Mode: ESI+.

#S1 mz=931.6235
319.243  44 (C24H31+)
337.252  132 (C24H33O+)
338.255  49
412.284  999 (C26H38NO3+)
413.288  270
414.292  47
430.294  635 (C26H40NO4+)
431.298  190
432.301  28
448.307  270 (C26H42NO5+)
449.309  99
450.315  23
466.316  442 (C26H44NO6+)
467.319  147
-> Ion formula C52H87N2O12+; adduct and structure open. Class: Steroids and steroid derivatives. RT = 4.7 min.
Ranked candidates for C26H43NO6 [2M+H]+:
  glycocholic acid, CC(CCC(=O)NCC(=O)O)C1CCC2C3C(O)CC4CC(O)CCC4(C)C3CC(O)C12C 0.30
  something else 0.70

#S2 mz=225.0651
152.050  27 (C11H6N+)
153.046  24
179.060  999 (C12H7N2+)
180.063  133
197.069  20 (C12H9N2O+)
207.055  417 (C13H7N2O+)
208.059  64
-> [M+H]+, C13H8N2O2, O=C(O)c1cccc2nc3ccccc3nc12, phenazine-1-carboxylic acid [level 2] Regioisomers cannot be ruled out by MS2. RT = 4.7 min

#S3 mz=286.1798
109.099  20
127.110  21
131.952  26
159.067  86
160.075  197 (C10H10NO+)
161.079  35
172.075  932 (C11H10NO+)
173.077  94
175.014  25
183.068  36
184.074  28
186.090  225 (C12H12NO+)
200.071  24
268.170  69 (C18H22NO+)
269.173  22
286.178  999 (C18H24NO2+ (precursor))
-> Ion C18H24NO2+, likely [M+H]+ of C18H23NO2; structure open. Class: Quinolines and derivatives. RT = 4.8 min

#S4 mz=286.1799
127.111  23
159.069  108
160.075  292 (C10H10NO+)
161.082  22
172.075  913 (C11H10NO+)
173.079  82
174.053  24
175.017  48
184.074  42 (C12H10NO+)
210.092  34
268.172  81 (C18H22NO+)
269.173  27
286.179  999 (C18H24NO2+ (precursor))
-> Ion C18H24NO2+, likely [M+H]+ of C18H23NO2; structure open. Class: Quinolines and derivatives. RT = 4.8 min

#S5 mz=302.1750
109.101  72 (C8H13+)
130.065  72 (C9H8N+)
146.060  126 (C9H8NO+)
158.058  150
159.067  735
160.073  166
160.989  131
162.054  66 (C9H8NO2+)
171.068  210
172.076  453 (C11H10NO+)
174.052  254
175.064  145
176.069  328 (C10H10NO2+)
177.072  92
179.004  68
184.076  229 (C12H10NO+)
186.090  317 (C12H12NO+)
188.070  867 (C11H10NO2+)
189.078  97
200.068  169
202.087  191 (C12H12NO2+)
203.092  103
213.073  72
214.085  134 (C13H12NO2+)
256.172  74 (C17H22NO+)
284.165  185 (C18H22NO2+)
286.179  79
302.175  999 (C18H24NO3+ (precursor))
-> Ion C18H24NO3+, likely [M+H]+ of C18H23NO3; structure open. RT = 4.8 min.
Ranked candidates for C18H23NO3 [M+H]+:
  CCCCCC(=O)CCCc1cc(=O)c2ccccc2n1O (in silico) 0.10
  something else 0.90

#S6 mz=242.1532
98.976  341
130.065  33
145.052  52
154.065  24
158.062  36
159.067  999
160.071  111
172.075  840 (C11H10NO+)
173.080  177
180.068  21
181.075  146
182.079  37
184.076  72 (C12H10NO+)
185.082  41
186.092  64 (C12H12NO+)
198.090  42 (C13H12NO+)
199.097  34
209.070  672
210.074  147
242.153  802 (C16H20NO+ (precursor))
-> Ion formula C16H20NO+; adduct and structure open. RT = 4.8 min

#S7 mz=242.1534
98.976  217
116.986  20
130.065  36
145.053  42
158.060  41 (C10H8NO+)
159.068  999
160.072  121
172.075  946 (C11H10NO+)
173.081  155
184.076  77 (C12H10NO+)
185.082  20
186.092  49 (C12H12NO+)
198.090  47 (C13H12NO+)
199.098  24
200.107  28
209.070  34
242.153  811 (C16H20NO+ (precursor))
-> Ion formula C16H20NO+; adduct and structure open. RT = 4.8 min

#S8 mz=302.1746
120.043  81
127.114  67
130.062  55
144.046  62
146.061  55 (C9H8NO+)
158.061  144
159.069  460
160.074  107
171.068  110
172.075  517 (C11H10NO+)
173.081  145
174.054  177 (C10H8NO2+)
176.070  257 (C10H10NO2+)
185.081  67
186.091  309 (C12H12NO+)
188.070  689 (C11H10NO2+)
189.073  94
196.075  122
198.094  51
200.069  162 (C12H10NO2+)
202.086  165 (C12H12NO2+)
214.085  57 (C13H12NO2+)
236.095  64
238.127  51
240.233  386
256.166  76
284.164  208 (C18H22NO2+)
302.175  999 (C18H24NO3+ (precursor))
-> Best ion formula, uncertain: C18H24NO3+. RT = 4.8 min

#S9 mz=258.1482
98.976  604
111.986  128
130.066  123 (C9H8N+)
132.044  93 (C8H6NO+)
132.957  109
142.955  103
144.044  195 (C9H6NO+)
155.973  228
158.060  422 (C10H8NO+)
158.997  141
159.068  979
160.072  199
172.074  471 (C11H10NO+)
173.084  125
174.054  204 (C10H8NO2+)
175.062  506
176.068  121
183.068  161
184.076  239 (C12H10NO+)
186.092  244 (C12H12NO+)
188.072  251 (C11H10NO2+)
198.090  119 (C13H12NO+)
200.071  103 (C12H10NO2+)
201.079  88
210.090  157 (C14H12NO+)
212.107  115 (C14H14NO+)
216.100  86 (C13H14NO2+)
258.148  999 (C16H20NO2+ (precursor))
-> Ion C16H20NO2+, likely [M+H]+ of C16H19NO2; structure open. RT = 4.9 min

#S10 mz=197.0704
70.958  49
71.960  38
72.937  40
79.052  30
98.962  63
98.977  74
107.050  32
111.984  67
125.038  29
130.044  33
132.959  149
139.072  28
140.050  31 (C10H6N+)
142.067  41
142.955  162
150.970  60
152.048  95
153.021  62
153.051  48
155.975  31
156.978  35
167.037  45
168.068  174
169.076  498 (C11H9N2+)
170.079  180
179.060  268 (C12H7N2+)
180.061  52
197.070  999 (C12H9N2O+ (precursor))
-> Ion C12H9N2O+, likely [M+H]+ of C12H8N2O; structure open. RT = 4.9 min.
Ranked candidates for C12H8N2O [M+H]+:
  2-Phenazinol, O=c1ccc2nc3ccccc3[nH]c-2c1 0.40
  1H-benzo[b][1,5]naphthyridin-2-one, O=c1ccc2nc3ccccc3cc2[nH]1 0.07
  something else 0.53

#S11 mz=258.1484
89.039  35
98.975  237
126.981  33
130.068  54
132.046  45
144.044  78 (C9H6NO+)
146.061  114 (C9H8NO+)
158.060  229 (C10H8NO+)
159.068  999
160.074  198
162.053  122
172.076  431 (C11H10NO+)
173.084  46
174.054  100 (C10H8NO2+)
175.063  217
183.068  83
184.076  146 (C12H10NO+)
185.083  52
186.088  35
188.069  132 (C11H10NO2+)
196.075  73 (C13H10NO+)
198.091  111 (C13H12NO+)
200.070  34
202.087  49 (C12H12NO2+)
211.098  32
212.107  86 (C14H14NO+)
216.100  44
258.149  475 (C16H20NO2+ (precursor))
-> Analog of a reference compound (CCCCCC=CCc1c(C)c(O)c2ccccc2[n+]1[O-]); mass difference -28.0313, -C2H4. That gives C16H19NO2 ([M+H]+). The link is tentative. RT = 4.9 min

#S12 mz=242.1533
98.976  84
130.064  35
145.052  67
146.059  23
158.060  42 (C10H8NO+)
159.068  999
160.073  115
172.075  851 (C11H10NO+)
173.082  202
184.075  67 (C12H10NO+)
185.082  41
186.091  52 (C12H12NO+)
198.090  36
199.099  22
242.153  763 (C16H20NO+ (precursor))
-> Ion formula C16H20NO+; adduct and structure open. Class: Quinolines and derivatives. RT = 4.9 min

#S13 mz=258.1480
98.976  139
120.044  31 (C7H6NO+)
130.065  107 (C9H8N+)
132.046  74
144.043  63 (C9H6NO+)
145.054  46
146.061  62
158.060  359 (C10H8NO+)
159.068  999
160.073  163
162.055  132 (C9H8NO2+)
172.075  514 (C11H10NO+)
173.081  65
174.055  63 (C10H8NO2+)
175.063  355
176.070  54 (C10H10NO2+)
183.068  113
184.077  91 (C12H10NO+)
186.090  86 (C12H12NO+)
188.069  87 (C11H10NO2+)
196.075  44 (C13H10NO+)
197.084  60
198.090  97 (C13H12NO+)
200.070  57
202.088  32
210.091  72 (C14H12NO+)
212.107  56 (C14H14NO+)
258.148  726 (C16H20NO2+ (precursor))
-> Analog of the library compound (CCCCCC=CCc1c(C)c(O)c2ccccc2[n+]1[O-]); mass difference -28.0313, -C2H4. Likely C16H19NO2, observed as [M+H]+. Treat the relationship as a lead only. RT = 4.9 min

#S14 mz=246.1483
116.049  27
130.065  28 (C9H8N+)
144.046  93
145.051  27
158.060  101 (C10H8NO+)
159.068  999
160.071  133
162.055  199 (C9H8NO2+)
172.075  255 (C11H10NO+)
173.080  44
175.063  61
186.091  418 (C12H12NO+)
187.095  45
200.106  35
246.149  646 (C15H20NO2+ (precursor))
-> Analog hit: HHQ | CCCCCCCc1cc(=O)c2ccccc2[nH]1 | [M+H]+ | delta +1.9793 | +O -CH2. Likely C15H19NO2, observed as [M+H]+. The formula is firmer than the structure. RT = 5.0 min

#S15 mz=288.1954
159.068  441
160.074  83
172.075  129 (C11H10NO+)
173.081  44
175.017  24
184.077  48
185.082  49
186.091  62 (C12H12NO+)
198.092  48
199.098  37
270.185  999 (C18H24NO+)
271.188  212
288.195  116 (C18H26NO2+ (precursor))
-> Ion formula C18H26NO2+; adduct and structure open. RT = 5.0 min

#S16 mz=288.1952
159.068  453
160.074  73
172.075  128 (C11H10NO+)
173.082  29
175.015  21
184.076  45
185.083  33
186.091  40
198.090  33
199.100  30
270.184  999 (C18H24NO+)
271.188  143
288.195  134 (C18H26NO2+ (precursor))
-> Ion formula C18H26NO2+; adduct and structure open. Class: Quinolines and derivatives. RT = 5.1 min

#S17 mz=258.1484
98.976  39
130.065  64 (C9H8N+)
132.044  90 (C8H6NO+)
144.044  82 (C9H6NO+)
146.060  111 (C9H8NO+)
156.081  45 (C11H10N+)
158.059  261 (C10H8NO+)
159.067  264
160.075  87 (C10H10NO+)
162.055  98 (C9H8NO2+)
170.060  27
171.067  38
172.075  140 (C11H10NO+)
174.054  81 (C10H8NO2+)
175.062  196
183.067  171
184.075  588 (C12H10NO+)
185.081  148
186.054  149 (C11H8NO2+)
188.071  89 (C11H10NO2+)
197.082  27
198.090  917 (C13H12NO+)
199.095  122
200.070  31
212.106  169 (C14H14NO+)
226.122  67 (C15H16NO+)
240.138  49 (C16H18NO+)
258.148  999 (C16H20NO2+ (precursor))
-> Formula C16H19NO2 ([M+H]+), rings plus double bonds: 8. No structure assigned. RT = 5.1 min

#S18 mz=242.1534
98.975  263
130.064  21
145.052  29
158.060  77 (C10H8NO+)
158.997  22
159.068  999
160.072  104
172.075  214 (C11H10NO+)
173.082  45
184.074  163 (C12H10NO+)
185.081  68
186.089  67
198.092  150 (C13H12NO+)
199.098  65
209.069  22
210.080  56
242.153  837 (C16H20NO+ (precursor))
-> Ion formula C16H20NO+; adduct and structure open. Class: Quinolines and derivatives. RT = 5.1 min

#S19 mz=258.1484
98.976  31
130.065  39 (C9H8N+)
132.045  62 (C8H6NO+)
144.045  88 (C9H6NO+)
145.052  42
146.060  158 (C9H8NO+)
156.081  41 (C11H10N+)
158.060  231 (C10H8NO+)
159.067  295
160.075  72 (C10H10NO+)
162.055  93 (C9H8NO2+)
171.068  32
172.075  147 (C11H10NO+)
174.054  96 (C10H8NO2+)
175.062  204
183.067  193
184.075  658 (C12H10NO+)
185.081  145
186.054  136 (C11H8NO2+)
188.071  101 (C11H10NO2+)
197.083  29
198.091  992 (C13H12NO+)
199.095  159
202.086  29 (C12H12NO2+)
212.106  156 (C14H14NO+)
226.122  63 (C15H16NO+)
240.138  56 (C16H18NO+)
258.149  999 (C16H20NO2+ (precursor))
-> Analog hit: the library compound | CCCCCC=CCc1c(C)c(O)c2ccccc2[n+]1[O-] | [M+H]+ | delta -28.0313 | -C2H4. Formula C16H19NO2, [M+H]+. RT = 5.2 min

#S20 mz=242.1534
98.976  155
130.066  48 (C9H8N+)
158.060  82 (C10H8NO+)
159.068  999
160.072  99
172.076  188 (C11H10NO+)
173.082  37
183.068  25
184.075  174 (C12H10NO+)
185.081  66
186.092  54 (C12H12NO+)
198.091  141 (C13H12NO+)
199.097  67
210.079  36
242.153  680 (C16H20NO+ (precursor))
-> Ion formula C16H20NO+; adduct and structure open. RT = 5.2 min

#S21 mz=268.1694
130.066  26
158.061  27
159.068  999
160.072  132
172.076  97 (C11H10NO+)
173.082  41
182.098  22
183.067  35
184.076  170 (C12H10NO+)
185.080  32
186.093  44 (C12H12NO+)
198.091  172 (C13H12NO+)
199.098  206
210.091  29
212.106  25
224.109  23
268.169  501 (C18H22NO+ (precursor))
-> Ion C18H22NO+, likely [M+H]+ of C18H21NO; structure open. Class: Quinolines and derivatives. RT = 5.2 min.
Ranked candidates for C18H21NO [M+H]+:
  2-nona-3,6-dienyl-1H-quinolin-4-one, CCC=CCC=CCCc1cc(=O)c2ccccc2[nH]1 0.30
  something else 0.70

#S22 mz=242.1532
98.976  118
130.065  48 (C9H8N+)
158.059  83 (C10H8NO+)
159.068  999
160.073  119
172.075  213 (C11H10NO+)
173.082  53
184.076  175 (C12H10NO+)
185.082  80
186.090  70 (C12H12NO+)
198.091  127 (C13H12NO+)
199.097  71
200.107  24
209.069  35
210.079  45
242.153  620 (C16H20NO+ (precursor))
-> Ion formula C16H20NO+; adduct and structure open. Class: Quinolines and derivatives. RT = 5.2 min

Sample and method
Species: Pseudomonas aeruginosa
Instrument: impact
Study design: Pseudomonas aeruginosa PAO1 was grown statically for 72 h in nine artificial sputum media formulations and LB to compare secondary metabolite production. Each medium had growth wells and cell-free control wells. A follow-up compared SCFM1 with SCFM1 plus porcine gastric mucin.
Porcine gastric mucin % w/v: 0.5
Medium: Romling artificial sputum medium
Strain: PAO1
Time: 72 h
Setting: static 24-well plate, 37 C
Title: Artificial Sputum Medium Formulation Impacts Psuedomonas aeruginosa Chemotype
